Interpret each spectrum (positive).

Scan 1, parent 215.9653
112.0392;0.13 = C5H6NO2+
173.9547;0.40 = C5H5BrNO+ (loss of C2H2O)
183.9391;0.06 = C6H3BrNO+ (loss of CH4O)
201.9495;1.00 = C6H5BrNO2+ (loss of CH2)
215.9652;0.37 = precursor
Composition C7H7BrNO2+; not identified further. Class: Pyridines and derivatives.

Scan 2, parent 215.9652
112.0392;0.25 = C5H6NO2+
155.9441;0.05 = C5H3BrN+ (loss of C2H4O2)
173.9547;0.79 = C5H5BrNO+ (loss of C2H2O)
183.9390;0.08 = C6H3BrNO+ (loss of CH4O)
201.9495;1.00 = C6H5BrNO2+ (loss of CH2)
215.9652;0.22 = precursor
Composition C7H7BrNO2+; not identified further. Class: Pyridines and derivatives.

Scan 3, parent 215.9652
94.0287;0.04 = C5H4NO+
112.0392;0.36 = C5H6NO2+
155.9441;0.16 = C5H3BrN+ (loss of C2H4O2)
173.9547;1.00 = C5H5BrNO+ (loss of C2H2O)
201.9496;0.23 = C6H5BrNO2+ (loss of CH2)
Composition C7H7BrNO2+; not identified further. Class: Pyridines and derivatives.

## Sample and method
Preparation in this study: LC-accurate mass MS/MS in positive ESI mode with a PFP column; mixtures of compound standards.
Method: positive ESI, PFP column
Run type: standard
Material: mixture of reference compounds (metabolites and exposome chemicals)
Title: 2022 CASMI Contest - Raw Data
